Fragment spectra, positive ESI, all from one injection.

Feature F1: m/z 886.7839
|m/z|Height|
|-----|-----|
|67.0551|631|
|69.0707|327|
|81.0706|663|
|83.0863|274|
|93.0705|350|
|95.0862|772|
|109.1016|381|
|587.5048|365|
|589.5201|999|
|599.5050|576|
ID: [M+NH4]+ of TG 53:4, C56H100O6 (rule-based lipid annotation). Retention 16.4 min.
Assigned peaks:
  599.5050 C39H67O4+
  589.5201 C38H69O4+
  587.5048 C38H67O4+
  109.1016 C8H13+
  95.0862 C7H11+
  93.0705 C7H9+
  83.0863 C6H11+
  81.0706 C6H9+
  69.0707 C5H9+
  67.0551 C5H7+

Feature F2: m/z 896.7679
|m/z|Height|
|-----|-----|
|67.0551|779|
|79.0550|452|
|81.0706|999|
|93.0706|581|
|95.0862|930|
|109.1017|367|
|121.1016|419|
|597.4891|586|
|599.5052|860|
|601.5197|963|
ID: triacylglycerol; TG 54:6; C57H98O6; [M+NH4]+. Only the total of carbons and double bonds is known. Retention 16.0 min.
Assigned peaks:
  601.5197 C39H69O4+
  599.5052 C39H67O4+
  597.4891 C39H65O4+
  121.1016 C9H13+
  109.1017 C8H13+
  95.0862 C7H11+
  93.0706 C7H9+
  81.0706 C6H9+
  79.0550 C6H7+
  67.0551 C5H7+

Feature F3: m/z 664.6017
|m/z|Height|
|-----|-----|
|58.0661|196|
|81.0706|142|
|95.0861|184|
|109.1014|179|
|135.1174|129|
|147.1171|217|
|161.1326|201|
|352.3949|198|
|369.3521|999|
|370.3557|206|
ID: Composition C45H78NO2+; not identified further. Class: Steroids and steroid derivatives. Retention 16.8 min.
Assigned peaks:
  369.3521 C27H45+
  352.3949 C24H50N+
  161.1326 C12H17+
  147.1171 C11H15+
  135.1174 C10H15+
  109.1014 C8H13+
  95.0861 C7H11+
  81.0706 C6H9+

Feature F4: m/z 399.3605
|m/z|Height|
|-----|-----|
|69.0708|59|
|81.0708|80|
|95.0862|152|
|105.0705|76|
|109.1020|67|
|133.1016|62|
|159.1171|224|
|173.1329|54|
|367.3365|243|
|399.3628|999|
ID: Composition C28H47O+; not identified further. Class: Steroids and steroid derivatives. Retention 16.2 min.
Assigned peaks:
  399.3628 C28H47O+ precursor
  367.3365 C27H43+ loss of CH4O
  173.1329 C13H17+
  159.1171 C12H15+
  133.1016 C10H13+
  109.1020 C8H13+
  105.0705 C8H9+
  95.0862 C7H11+
  81.0708 C6H9+
  69.0708 C5H9+

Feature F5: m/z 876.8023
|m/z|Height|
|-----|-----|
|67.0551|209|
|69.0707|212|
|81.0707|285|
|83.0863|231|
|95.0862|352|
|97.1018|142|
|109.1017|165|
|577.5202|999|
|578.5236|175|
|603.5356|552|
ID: Lipid: TG 52:2 (C55H102O6, [M+NH4]+). Sum composition; the individual chains are not resolved. Retention 16.8 min.
Assigned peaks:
  603.5356 C39H71O4+
  577.5202 C37H69O4+
  109.1017 C8H13+
  97.1018 C7H13+
  95.0862 C7H11+
  83.0863 C6H11+
  81.0707 C6H9+
  69.0707 C5H9+
  67.0551 C5H7+

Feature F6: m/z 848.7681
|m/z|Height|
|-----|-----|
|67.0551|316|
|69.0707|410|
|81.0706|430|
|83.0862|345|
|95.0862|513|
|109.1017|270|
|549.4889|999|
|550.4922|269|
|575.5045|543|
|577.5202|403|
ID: triacylglycerol; TG 50:2; C53H98O6; [M+NH4]+. Retention 16.4 min.
Assigned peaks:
  577.5202 C37H69O4+
  575.5045 C37H67O4+
  549.4889 C35H65O4+
  109.1017 C8H13+
  95.0862 C7H11+
  83.0862 C6H11+
  81.0706 C6H9+
  69.0707 C5H9+
  67.0551 C5H7+

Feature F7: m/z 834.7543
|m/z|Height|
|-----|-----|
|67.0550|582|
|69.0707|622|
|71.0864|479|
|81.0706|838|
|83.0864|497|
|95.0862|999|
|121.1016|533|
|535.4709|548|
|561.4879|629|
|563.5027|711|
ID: Precursor ion composition C52H100NO6+; no structure assigned. Retention 16.4 min.
Assigned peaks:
  563.5027 C36H67O4+
  561.4879 C36H65O4+
  535.4709 C34H63O4+
  121.1016 C9H13+
  95.0862 C7H11+
  83.0864 C6H11+
  81.0706 C6H9+
  71.0864 C5H11+
  69.0707 C5H9+
  67.0550 C5H7+

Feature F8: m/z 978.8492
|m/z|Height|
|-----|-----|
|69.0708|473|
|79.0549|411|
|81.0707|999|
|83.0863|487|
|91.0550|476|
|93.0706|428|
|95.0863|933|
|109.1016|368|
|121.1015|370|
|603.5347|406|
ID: Composition C63H112NO6+; not identified further. Class: Glycerolipids. Retention 16.7 min.
Assigned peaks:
  603.5347 C39H71O4+
  121.1015 C9H13+
  109.1016 C8H13+
  95.0863 C7H11+
  93.0706 C7H9+
  91.0550 C7H7+
  83.0863 C6H11+
  81.0707 C6H9+
  79.0549 C6H7+
  69.0708 C5H9+

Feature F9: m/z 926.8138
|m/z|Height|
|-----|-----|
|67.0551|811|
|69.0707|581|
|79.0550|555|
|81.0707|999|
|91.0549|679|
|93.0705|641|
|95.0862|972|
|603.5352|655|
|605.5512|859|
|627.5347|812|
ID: triacylglycerol; TG 56:5; C59H104O6; [M+NH4]+. Only the total of carbons and double bonds is known. Retention 16.7 min.
Assigned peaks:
  627.5347 C41H71O4+
  605.5512 C39H73O4+
  603.5352 C39H71O4+
  95.0862 C7H11+
  93.0705 C7H9+
  91.0549 C7H7+
  81.0707 C6H9+
  79.0550 C6H7+
  69.0707 C5H9+
  67.0551 C5H7+

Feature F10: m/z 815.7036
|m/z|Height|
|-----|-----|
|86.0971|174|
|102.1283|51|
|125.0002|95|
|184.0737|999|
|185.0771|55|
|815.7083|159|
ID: sphingomyelin; SM 42:1;O2; C47H95N2O6P; [M+H]+. Only the total of carbons and double bonds is known. Retention 16.7 min.
Assigned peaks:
  815.7083 C47H96N2O6P+ precursor
  125.0002 C2H6O4P+
  102.1283 C6H16N+
  86.0971 C5H12N+

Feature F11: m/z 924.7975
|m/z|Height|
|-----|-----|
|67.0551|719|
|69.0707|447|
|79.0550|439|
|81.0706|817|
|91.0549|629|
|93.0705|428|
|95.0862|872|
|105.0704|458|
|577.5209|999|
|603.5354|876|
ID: Level 3: TG 56:6 | C59H102O6 | [M+NH4]+. Retention 16.5 min.
Assigned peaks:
  603.5354 C39H71O4+
  577.5209 C37H69O4+
  105.0704 C8H9+
  95.0862 C7H11+
  93.0705 C7H9+
  91.0549 C7H7+
  81.0706 C6H9+
  79.0550 C6H7+
  69.0707 C5H9+
  67.0551 C5H7+

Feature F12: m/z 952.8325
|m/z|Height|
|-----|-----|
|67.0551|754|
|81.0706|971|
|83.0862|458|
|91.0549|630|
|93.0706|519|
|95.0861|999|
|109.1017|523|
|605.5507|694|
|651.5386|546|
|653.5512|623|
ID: [M+NH4]+ of TG 58:6, C61H106O6 (rule-based lipid annotation). Retention 16.7 min.
Assigned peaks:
  653.5512 C43H73O4+
  651.5386 C43H71O4+
  605.5507 C39H73O4+
  109.1017 C8H13+
  95.0861 C7H11+
  93.0706 C7H9+
  91.0549 C7H7+
  83.0862 C6H11+
  81.0706 C6H9+
  67.0551 C5H7+

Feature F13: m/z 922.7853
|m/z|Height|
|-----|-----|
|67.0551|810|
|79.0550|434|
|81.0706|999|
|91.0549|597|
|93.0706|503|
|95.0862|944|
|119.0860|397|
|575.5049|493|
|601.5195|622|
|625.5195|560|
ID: [M+NH4]+ of TG 56:7, C59H100O6 (rule-based lipid annotation). Retention 16.1 min.
Assigned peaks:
  625.5195 C41H69O4+
  601.5195 C39H69O4+
  575.5049 C37H67O4+
  119.0860 C9H11+
  95.0862 C7H11+
  93.0706 C7H9+
  91.0549 C7H7+
  81.0706 C6H9+
  79.0550 C6H7+
  67.0551 C5H7+

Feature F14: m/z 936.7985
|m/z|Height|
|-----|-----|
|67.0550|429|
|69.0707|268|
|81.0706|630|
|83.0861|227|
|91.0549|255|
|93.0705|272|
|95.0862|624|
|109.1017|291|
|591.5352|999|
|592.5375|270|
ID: Composition C60H106NO6+; not identified further. Retention 16.4 min.
Assigned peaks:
  591.5352 C38H71O4+
  109.1017 C8H13+
  95.0862 C7H11+
  93.0705 C7H9+
  91.0549 C7H7+
  83.0861 C6H11+
  81.0706 C6H9+
  69.0707 C5H9+
  67.0550 C5H7+

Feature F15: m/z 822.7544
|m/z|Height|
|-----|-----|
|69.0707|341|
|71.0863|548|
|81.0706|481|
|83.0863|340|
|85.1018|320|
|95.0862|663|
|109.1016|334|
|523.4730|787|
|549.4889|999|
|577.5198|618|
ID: Level 3: TG 48:1 | C51H96O6 | [M+NH4]+. Retention 16.5 min.
Assigned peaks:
  577.5198 C37H69O4+
  549.4889 C35H65O4+
  523.4730 C33H63O4+
  109.1016 C8H13+
  95.0862 C7H11+
  85.1018 C6H13+
  83.0863 C6H11+
  81.0706 C6H9+
  71.0863 C5H11+
  69.0707 C5H9+

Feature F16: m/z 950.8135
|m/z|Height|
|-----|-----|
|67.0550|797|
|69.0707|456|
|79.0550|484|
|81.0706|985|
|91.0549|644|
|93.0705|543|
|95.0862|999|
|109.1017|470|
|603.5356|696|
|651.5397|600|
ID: triacylglycerol; TG 58:7; C61H104O6; [M+NH4]+. Retention 16.4 min.
Assigned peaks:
  651.5397 C43H71O4+
  603.5356 C39H71O4+
  109.1017 C8H13+
  95.0862 C7H11+
  93.0705 C7H9+
  91.0549 C7H7+
  81.0706 C6H9+
  79.0550 C6H7+
  69.0707 C5H9+
  67.0550 C5H7+

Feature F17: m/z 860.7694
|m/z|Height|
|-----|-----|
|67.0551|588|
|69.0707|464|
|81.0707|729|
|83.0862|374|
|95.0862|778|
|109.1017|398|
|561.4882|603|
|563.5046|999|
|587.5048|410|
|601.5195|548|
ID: Level 3: TG 51:3 | C54H98O6 | [M+NH4]+. Retention 16.3 min.
Assigned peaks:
  601.5195 C39H69O4+
  587.5048 C38H67O4+
  563.5046 C36H67O4+
  561.4882 C36H65O4+
  109.1017 C8H13+
  95.0862 C7H11+
  83.0862 C6H11+
  81.0707 C6H9+
  69.0707 C5H9+
  67.0551 C5H7+

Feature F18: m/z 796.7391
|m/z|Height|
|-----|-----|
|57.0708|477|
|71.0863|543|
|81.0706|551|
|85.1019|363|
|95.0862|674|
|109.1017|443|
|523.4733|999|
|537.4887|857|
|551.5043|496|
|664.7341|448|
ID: Composition C49H98NO6+; not identified further. Retention 16.4 min.
Assigned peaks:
  664.7341 C45H94NO+ loss of C4H4O5
  551.5043 C35H67O4+
  537.4887 C34H65O4+
  523.4733 C33H63O4+
  109.1017 C8H13+
  95.0862 C7H11+
  85.1019 C6H13+
  81.0706 C6H9+
  71.0863 C5H11+
  57.0708 C4H9+

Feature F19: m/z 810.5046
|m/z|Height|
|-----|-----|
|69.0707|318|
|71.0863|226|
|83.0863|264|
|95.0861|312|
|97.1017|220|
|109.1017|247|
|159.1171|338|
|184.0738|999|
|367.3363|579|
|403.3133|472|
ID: Level 4: C47H73NO8P+. Retention 16.8 min.
Assigned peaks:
  367.3363 C27H43+
  159.1171 C12H15+
  109.1017 C8H13+
  97.1017 C7H13+
  95.0861 C7H11+
  83.0863 C6H11+
  71.0863 C5H11+
  69.0707 C5H9+

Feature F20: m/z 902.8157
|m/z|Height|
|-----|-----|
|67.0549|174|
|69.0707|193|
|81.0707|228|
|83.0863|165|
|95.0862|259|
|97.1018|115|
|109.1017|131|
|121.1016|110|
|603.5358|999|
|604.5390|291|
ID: triacylglycerol; TG 54:3; C57H104O6; [M+NH4]+. Retention 16.8 min.
Assigned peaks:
  603.5358 C39H71O4+
  121.1016 C9H13+
  109.1017 C8H13+
  97.1018 C7H13+
  95.0862 C7H11+
  83.0863 C6H11+
  81.0707 C6H9+
  69.0707 C5H9+
  67.0549 C5H7+

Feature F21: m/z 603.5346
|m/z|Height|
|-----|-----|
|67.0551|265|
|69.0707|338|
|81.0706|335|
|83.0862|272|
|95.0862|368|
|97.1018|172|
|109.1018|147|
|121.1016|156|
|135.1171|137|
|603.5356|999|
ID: C39H71O4+; most likely C39H72O5 as [M+H-H2O]+. No structure assigned. Class: Glycerolipids. Retention 16.7 min.
Assigned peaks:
  603.5356 C39H71O4+ precursor
  135.1171 C10H15+
  121.1016 C9H13+
  109.1018 C8H13+
  97.1018 C7H13+
  95.0862 C7H11+
  83.0862 C6H11+
  81.0706 C6H9+
  69.0707 C5H9+
  67.0551 C5H7+

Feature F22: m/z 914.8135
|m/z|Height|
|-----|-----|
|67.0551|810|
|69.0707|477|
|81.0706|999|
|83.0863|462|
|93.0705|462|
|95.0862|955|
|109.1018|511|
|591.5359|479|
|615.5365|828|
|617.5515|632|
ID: Composition C58H108NO6+; not identified further. Class: Glycerolipids. Retention 16.7 min.
Assigned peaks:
  617.5515 C40H73O4+
  615.5365 C40H71O4+
  591.5359 C38H71O4+
  109.1018 C8H13+
  95.0862 C7H11+
  93.0705 C7H9+
  83.0863 C6H11+
  81.0706 C6H9+
  69.0707 C5H9+
  67.0551 C5H7+

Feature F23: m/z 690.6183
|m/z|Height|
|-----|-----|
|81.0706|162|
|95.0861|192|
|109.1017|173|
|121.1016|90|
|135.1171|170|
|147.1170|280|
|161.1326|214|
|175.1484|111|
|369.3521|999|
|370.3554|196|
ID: Fragments are those of a cholesteryl ester. Mass fits CE 20:4, C47H76O2, as [M+NH4]+. The chain is known only by its carbons and double bonds. Retention 16.7 min.
Assigned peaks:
  369.3521 C27H45+
  175.1484 C13H19+
  161.1326 C12H17+
  147.1170 C11H15+
  135.1171 C10H15+
  121.1016 C9H13+
  109.1017 C8H13+
  95.0861 C7H11+
  81.0706 C6H9+

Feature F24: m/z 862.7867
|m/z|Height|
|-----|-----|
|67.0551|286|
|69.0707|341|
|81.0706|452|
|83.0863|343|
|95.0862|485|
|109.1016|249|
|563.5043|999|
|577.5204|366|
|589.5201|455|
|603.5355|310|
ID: triacylglycerol; TG 51:2; C54H100O6; [M+NH4]+. Sum composition; the individual chains are not resolved. Retention 16.6 min.
Assigned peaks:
  603.5355 C39H71O4+
  589.5201 C38H69O4+
  577.5204 C37H69O4+
  563.5043 C36H67O4+
  109.1016 C8H13+
  95.0862 C7H11+
  83.0863 C6H11+
  81.0706 C6H9+
  69.0707 C5H9+
  67.0551 C5H7+

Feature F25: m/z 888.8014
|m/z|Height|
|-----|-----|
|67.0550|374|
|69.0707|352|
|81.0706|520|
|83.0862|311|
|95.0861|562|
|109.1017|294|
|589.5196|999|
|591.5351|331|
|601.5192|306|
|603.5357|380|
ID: triacylglycerol; TG 53:3; C56H102O6; [M+NH4]+. Retention 16.6 min.
Assigned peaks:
  603.5357 C39H71O4+
  601.5192 C39H69O4+
  591.5351 C38H71O4+
  589.5196 C38H69O4+
  109.1017 C8H13+
  95.0861 C7H11+
  83.0862 C6H11+
  81.0706 C6H9+
  69.0707 C5H9+
  67.0550 C5H7+

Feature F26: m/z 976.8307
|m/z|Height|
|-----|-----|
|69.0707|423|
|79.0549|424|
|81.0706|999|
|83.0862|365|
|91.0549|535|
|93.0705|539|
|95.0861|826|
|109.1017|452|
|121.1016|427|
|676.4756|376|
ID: [M+NH4]+ of TG 60:8, C63H106O6 (rule-based lipid annotation). Retention 16.4 min.
Assigned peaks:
  121.1016 C9H13+
  109.1017 C8H13+
  95.0861 C7H11+
  93.0705 C7H9+
  91.0549 C7H7+
  83.0862 C6H11+
  81.0706 C6H9+
  79.0549 C6H7+
  69.0707 C5H9+

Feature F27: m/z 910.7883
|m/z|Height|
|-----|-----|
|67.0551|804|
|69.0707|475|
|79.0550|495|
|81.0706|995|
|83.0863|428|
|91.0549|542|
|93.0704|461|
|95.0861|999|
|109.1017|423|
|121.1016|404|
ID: [M+NH4]+ of TG 55:6, C58H100O6 (rule-based lipid annotation). Retention 16.2 min.
Assigned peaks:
  121.1016 C9H13+
  109.1017 C8H13+
  95.0861 C7H11+
  93.0704 C7H9+
  91.0549 C7H7+
  83.0863 C6H11+
  81.0706 C6H9+
  79.0550 C6H7+
  69.0707 C5H9+
  67.0551 C5H7+

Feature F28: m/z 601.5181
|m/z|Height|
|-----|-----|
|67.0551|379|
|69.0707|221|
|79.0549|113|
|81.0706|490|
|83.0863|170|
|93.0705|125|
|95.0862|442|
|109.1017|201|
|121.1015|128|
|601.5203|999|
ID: C39H69O4+; most likely C39H70O5 as [M+H-H2O]+. No structure assigned. Class: Glycerolipids. Retention 16.5 min.
Assigned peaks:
  601.5203 C39H69O4+ precursor
  121.1015 C9H13+
  109.1017 C8H13+
  95.0862 C7H11+
  93.0705 C7H9+
  83.0863 C6H11+
  81.0706 C6H9+
  79.0549 C6H7+
  69.0707 C5H9+
  67.0551 C5H7+

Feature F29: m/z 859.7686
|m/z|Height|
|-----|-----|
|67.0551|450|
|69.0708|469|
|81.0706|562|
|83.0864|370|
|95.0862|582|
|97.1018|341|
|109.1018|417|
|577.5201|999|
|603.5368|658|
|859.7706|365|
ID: C55H103O6+; most likely C55H102O6 as [M+H]+. No structure assigned. Class: Glycerolipids. Retention 16.8 min.
Assigned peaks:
  859.7706 C55H103O6+ precursor
  603.5368 C39H71O4+
  577.5201 C37H69O4+
  109.1018 C8H13+
  97.1018 C7H13+
  95.0862 C7H11+
  83.0864 C6H11+
  81.0706 C6H9+
  69.0708 C5H9+
  67.0551 C5H7+

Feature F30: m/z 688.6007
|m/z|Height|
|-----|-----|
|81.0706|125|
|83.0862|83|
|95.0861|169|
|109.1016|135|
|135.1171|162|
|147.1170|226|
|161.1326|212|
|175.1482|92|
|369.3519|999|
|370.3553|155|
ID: Level 3: CE 20:5 | C47H74O2 | [M+NH4]+. Retention 16.4 min.
Assigned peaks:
  369.3519 C27H45+
  175.1482 C13H19+
  161.1326 C12H17+
  147.1170 C11H15+
  135.1171 C10H15+
  109.1016 C8H13+
  95.0861 C7H11+
  83.0862 C6H11+
  81.0706 C6H9+

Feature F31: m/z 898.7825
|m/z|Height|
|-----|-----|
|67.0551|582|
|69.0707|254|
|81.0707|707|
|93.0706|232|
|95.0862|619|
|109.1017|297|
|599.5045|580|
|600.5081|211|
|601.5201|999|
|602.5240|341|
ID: Level 3: TG 54:5 | C57H100O6 | [M+NH4]+. Retention 16.2 min.
Assigned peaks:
  601.5201 C39H69O4+
  599.5045 C39H67O4+
  109.1017 C8H13+
  95.0862 C7H11+
  93.0706 C7H9+
  81.0707 C6H9+
  69.0707 C5H9+
  67.0551 C5H7+

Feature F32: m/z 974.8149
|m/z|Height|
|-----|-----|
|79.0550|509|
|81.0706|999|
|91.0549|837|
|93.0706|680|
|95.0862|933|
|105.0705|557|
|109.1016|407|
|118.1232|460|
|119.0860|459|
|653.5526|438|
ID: Composition C63H108NO6+; not identified further. Class: Glycerolipids. Retention 16.3 min.
Assigned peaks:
  653.5526 C43H73O4+
  119.0860 C9H11+
  109.1016 C8H13+
  105.0705 C8H9+
  95.0862 C7H11+
  93.0706 C7H9+
  91.0549 C7H7+
  81.0706 C6H9+
  79.0550 C6H7+

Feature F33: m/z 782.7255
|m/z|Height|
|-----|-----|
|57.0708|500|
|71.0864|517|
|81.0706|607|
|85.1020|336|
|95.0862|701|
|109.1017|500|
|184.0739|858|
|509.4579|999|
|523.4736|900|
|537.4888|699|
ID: The ion is best explained as C48H96NO6+. Retention 16.2 min.
Assigned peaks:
  537.4888 C34H65O4+
  523.4736 C33H63O4+
  509.4579 C32H61O4+
  109.1017 C8H13+
  95.0862 C7H11+
  85.1020 C6H13+
  81.0706 C6H9+
  71.0864 C5H11+
  57.0708 C4H9+

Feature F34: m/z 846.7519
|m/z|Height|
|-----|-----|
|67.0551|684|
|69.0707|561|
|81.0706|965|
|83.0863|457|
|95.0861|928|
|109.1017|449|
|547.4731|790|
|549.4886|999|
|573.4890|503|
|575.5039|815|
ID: [M+NH4]+ of TG 50:3, C53H96O6 (rule-based lipid annotation). Retention 16.1 min.
Assigned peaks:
  575.5039 C37H67O4+
  573.4890 C37H65O4+
  549.4886 C35H65O4+
  547.4731 C35H63O4+
  109.1017 C8H13+
  95.0861 C7H11+
  83.0863 C6H11+
  81.0706 C6H9+
  69.0707 C5H9+
  67.0551 C5H7+

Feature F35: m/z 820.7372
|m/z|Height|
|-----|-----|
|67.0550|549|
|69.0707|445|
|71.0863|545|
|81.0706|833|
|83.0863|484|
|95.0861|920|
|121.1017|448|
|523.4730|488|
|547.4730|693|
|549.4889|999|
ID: [M+NH4]+ of TG 48:2, C51H94O6 (rule-based lipid annotation). Sum composition; the individual chains are not resolved. Retention 16.3 min.
Assigned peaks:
  549.4889 C35H65O4+
  547.4730 C35H63O4+
  523.4730 C33H63O4+
  121.1017 C9H13+
  95.0861 C7H11+
  83.0863 C6H11+
  81.0706 C6H9+
  71.0863 C5H11+
  69.0707 C5H9+
  67.0550 C5H7+

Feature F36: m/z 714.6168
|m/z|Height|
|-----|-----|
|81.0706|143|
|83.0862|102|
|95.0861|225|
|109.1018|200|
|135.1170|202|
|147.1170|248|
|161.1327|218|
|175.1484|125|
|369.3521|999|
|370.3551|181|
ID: cholesteryl ester; CE 22:6; C49H76O2; [M+NH4]+. Retention 16.7 min.
Assigned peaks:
  369.3521 C27H45+
  175.1484 C13H19+
  161.1327 C12H17+
  147.1170 C11H15+
  135.1170 C10H15+
  109.1018 C8H13+
  95.0861 C7H11+
  83.0862 C6H11+
  81.0706 C6H9+

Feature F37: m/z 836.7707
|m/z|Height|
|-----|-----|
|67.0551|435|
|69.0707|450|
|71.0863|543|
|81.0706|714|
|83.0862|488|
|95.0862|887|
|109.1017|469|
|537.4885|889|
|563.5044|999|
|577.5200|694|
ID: [M+NH4]+ of TG 49:1, C52H98O6 (rule-based lipid annotation). Retention 16.6 min.
Assigned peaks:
  577.5200 C37H69O4+
  563.5044 C36H67O4+
  537.4885 C34H65O4+
  109.1017 C8H13+
  95.0862 C7H11+
  83.0862 C6H11+
  81.0706 C6H9+
  71.0863 C5H11+
  69.0707 C5H9+
  67.0551 C5H7+

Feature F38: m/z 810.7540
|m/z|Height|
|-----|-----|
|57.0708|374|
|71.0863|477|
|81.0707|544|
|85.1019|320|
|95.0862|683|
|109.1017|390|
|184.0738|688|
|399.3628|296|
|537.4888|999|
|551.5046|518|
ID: Precursor ion composition C50H100NO6+; no structure assigned. Retention 16.6 min.
Assigned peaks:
  551.5046 C35H67O4+
  537.4888 C34H65O4+
  399.3628 C28H47O+
  109.1017 C8H13+
  95.0862 C7H11+
  85.1019 C6H13+
  81.0707 C6H9+
  71.0863 C5H11+
  57.0708 C4H9+

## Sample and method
Sample origin: Homo sapiens
Instrument: Q-Exactive
Preparation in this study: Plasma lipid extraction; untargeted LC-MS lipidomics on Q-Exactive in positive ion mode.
Clinical group: early-stage lung cancer
Method: positive mode LC-MS, Q-Exactive
Material: plasma
Project: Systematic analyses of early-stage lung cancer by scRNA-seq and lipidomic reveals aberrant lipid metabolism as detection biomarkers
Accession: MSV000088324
